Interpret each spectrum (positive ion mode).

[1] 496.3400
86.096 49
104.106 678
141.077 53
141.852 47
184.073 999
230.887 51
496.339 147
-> Main product ions: 184.073 C5H15NO4P+, 104.106 C5H14NO+, 86.096 C5H12N+. Fragments are those of a lysophosphatidylcholine. Mass fits LPC 16:0, C24H50NO7P, as [M+H]+. Retention time: 56.0 min.

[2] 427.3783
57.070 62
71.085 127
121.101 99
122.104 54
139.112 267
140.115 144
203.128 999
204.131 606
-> Fragments: 203.128 C10H19O4+, 139.112 C9H15O+, 121.101 C9H13+, 71.085 C5H11+, 57.070 C4H9+. Likely formula C26H50O4 ([M+H]+, ion C26H51O4+). Likely class: Fatty Acyls. Retention time: 56.0 min.
Structure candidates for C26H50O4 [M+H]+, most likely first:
bis (2ethylhexyl) sebacate, CCCCC(CC)COC(=O)CCCCCCCCC(=O)OCC(CC)CCCC, p=0.30
Dioctyl sebacate, CCCCCCCCOC(=O)CCCCCCCCC(=O)OCCCCCCCC, p=0.18
bis(6-methylheptyl) decanedioate, CC(C)CCCCCOC(=O)CCCCCCCCC(=O)OCCCCCC(C)C, p=0.05
bis(2-ethylhexyl) 2-ethyloctanedioate, CCCCC(CC)COC(=O)CCCCCC(CC)C(=O)OCC(CC)CCCC, p=0.04
something else, p=0.43

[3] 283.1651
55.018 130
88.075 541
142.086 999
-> Assigned ions: 142.086 C7H12NO2+, 88.075 C4H10NO+. Ion formula probably C14H23N2O4+. Retention time: 56.0 min.

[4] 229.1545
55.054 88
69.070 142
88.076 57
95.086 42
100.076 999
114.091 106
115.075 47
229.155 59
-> Fragments: 114.091 C6H12NO+, 100.076 C5H10NO+, 69.070 C5H9+, 55.054 C4H7+. Ion formula probably C11H21N2O3+. Retention time: 56.1 min.

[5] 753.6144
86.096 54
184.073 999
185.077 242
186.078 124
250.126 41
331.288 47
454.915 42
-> Not annotated. Retention time: 56.1 min.

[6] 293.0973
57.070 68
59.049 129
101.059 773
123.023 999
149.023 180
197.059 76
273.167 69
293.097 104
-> Assigned ions: 197.059 C13H9O2+, 59.049 C3H7O+. Likely formula C19H13FO2 ([M+H]+, ion C19H14FO2+). Likely class: Benzene and substituted derivatives. Retention time: 56.1 min.
Structure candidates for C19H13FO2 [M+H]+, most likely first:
(2-fluorophenyl)-(4-phenoxyphenyl)methanone, O=C(c1ccc(Oc2ccccc2)cc1)c1ccccc1F, p=0.13
(4-fluorophenyl)-(4-phenoxyphenyl)methanone, O=C(c1ccc(F)cc1)c1ccc(Oc2ccccc2)cc1, p=0.05
something else, p=0.82

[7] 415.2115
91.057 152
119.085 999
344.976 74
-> Ion formula C24H31O6+; adduct and structure open. Retention time: 56.1 min.
Structure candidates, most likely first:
Schizandrin, COc1cc2c(c(OC)c1OC)-c1c(cc(OC)c(OC)c1OC)CC(C)(O)C(C)C2 as [M+H-H2O]+, p=0.30
CCc1ccc(C2OC3COC(c4ccc(CC)cc4)OC3C(C(O)CO)O2)cc1 as [M+H]+, p=0.04
something else, p=0.66

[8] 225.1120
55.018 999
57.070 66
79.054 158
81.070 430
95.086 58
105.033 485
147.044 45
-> Fragments: 105.033 C7H5O+, 95.086 C7H11+, 81.070 C6H9+, 79.054 C6H7+, 57.070 C4H9+, 55.018 C3H3O+. Ion formula C12H17O4+; adduct and structure open. Retention time: 56.2 min.

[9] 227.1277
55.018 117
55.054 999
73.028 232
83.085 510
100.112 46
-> Peaks explained: 83.085 C6H11+, 55.054 C4H7+. Likely formula C12H18O4 ([M+H]+, ion C12H19O4+). Retention time: 56.2 min.
Structure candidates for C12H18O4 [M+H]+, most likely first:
1,6-Bis(acryloyloxy)hexane, C=CC(=O)OCCCCCCOC(=O)C=C, p=0.49
(3-methyl-5-prop-2-enoyloxypentyl) prop-2-enoate, C=CC(=O)OCCC(C)CCOC(=O)C=C, p=0.07
2-prop-2-enoyloxyhexyl prop-2-enoate, C=CC(=O)OCC(CCCC)OC(=O)C=C, p=0.04
5-prop-2-enoyloxyhexyl prop-2-enoate, C=CC(=O)OCCCCC(C)OC(=O)C=C, p=0.04
something else, p=0.36

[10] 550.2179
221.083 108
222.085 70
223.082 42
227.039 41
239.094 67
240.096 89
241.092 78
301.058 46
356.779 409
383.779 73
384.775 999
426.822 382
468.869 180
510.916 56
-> No annotation. Retention time: 56.2 min.

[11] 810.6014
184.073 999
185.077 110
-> phosphatidylcholine; PC 38:4; C46H84NO8P; [M+H]+. Retention time: 56.2 min.

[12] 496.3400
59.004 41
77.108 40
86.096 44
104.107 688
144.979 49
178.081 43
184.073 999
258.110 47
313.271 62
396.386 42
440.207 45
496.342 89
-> Peaks explained: 258.110 C8H21NO6P+, 184.073 C5H15NO4P+, 104.107 C5H14NO+. lysophosphatidylcholine; LPC 16:0; C24H50NO7P; [M+H]+. The spectrum gives chain length, not branching or attachment site. Retention time: 56.2 min.

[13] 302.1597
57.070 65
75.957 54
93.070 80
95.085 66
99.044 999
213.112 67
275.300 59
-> Assigned ions: 213.112 C11H17O4+, 99.044 C5H7O2+, 93.070 C7H9+. Ion formula C14H24NO6+; adduct and structure open. Retention time: 56.2 min.

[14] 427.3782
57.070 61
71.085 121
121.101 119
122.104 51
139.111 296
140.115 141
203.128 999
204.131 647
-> Fragments: 203.128 C10H19O4+, 139.111 C9H15O+, 71.085 C5H11+. Likely formula C26H50O4 ([M+H]+, ion C26H51O4+). Likely class: Fatty Acyls. Retention time: 56.2 min.
Structure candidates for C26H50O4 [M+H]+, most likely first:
bis (2ethylhexyl) sebacate, CCCCC(CC)COC(=O)CCCCCCCCC(=O)OCC(CC)CCCC, p=0.30
Dioctyl sebacate, CCCCCCCCOC(=O)CCCCCCCCC(=O)OCCCCCCCC, p=0.18
bis(6-methylheptyl) decanedioate, CC(C)CCCCCOC(=O)CCCCCCCCC(=O)OCCCCCC(C)C, p=0.05
bis(2-ethylhexyl) 2-ethyloctanedioate, CCCCC(CC)COC(=O)CCCCCC(CC)C(=O)OCC(CC)CCCC, p=0.04
something else, p=0.43

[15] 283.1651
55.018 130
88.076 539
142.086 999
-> Fragment formulas: 142.086 C7H12NO2+, 88.076 C4H10NO+. Ion formula probably C14H23N2O4+. Retention time: 56.2 min.

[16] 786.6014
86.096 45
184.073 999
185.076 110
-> Main product ions: 184.073 C5H15NO4P+, 86.096 C5H12N+. [M+H]+ of PC 36:2, C44H84NO8P (rule-based lipid annotation). Retention time: 56.3 min.

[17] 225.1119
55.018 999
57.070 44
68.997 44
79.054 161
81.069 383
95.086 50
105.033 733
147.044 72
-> Assigned ions: 147.044 C9H7O2+, 105.033 C7H5O+, 95.086 C7H11+, 81.069 C6H9+, 79.054 C6H7+, 55.018 C3H3O+. Ion formula C12H17O4+; adduct and structure open. Retention time: 56.4 min.

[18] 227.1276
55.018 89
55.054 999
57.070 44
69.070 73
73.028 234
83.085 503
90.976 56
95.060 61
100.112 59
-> Main product ions: 83.085 C6H11+, 55.054 C4H7+. Likely formula C12H18O4 ([M+H]+, ion C12H19O4+). Retention time: 56.4 min.
Structure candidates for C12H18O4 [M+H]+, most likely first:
1,6-Bis(acryloyloxy)hexane, C=CC(=O)OCCCCCCOC(=O)C=C, p=0.48
(3-methyl-5-prop-2-enoyloxypentyl) prop-2-enoate, C=CC(=O)OCCC(C)CCOC(=O)C=C, p=0.07
2-prop-2-enoyloxyhexyl prop-2-enoate, C=CC(=O)OCC(CCCC)OC(=O)C=C, p=0.04
5-prop-2-enoyloxyhexyl prop-2-enoate, C=CC(=O)OCCCCC(C)OC(=O)C=C, p=0.04
something else, p=0.37

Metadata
Sample origin: Homo sapiens
Mass spectrometer: Orbitrap Eclipse
Material: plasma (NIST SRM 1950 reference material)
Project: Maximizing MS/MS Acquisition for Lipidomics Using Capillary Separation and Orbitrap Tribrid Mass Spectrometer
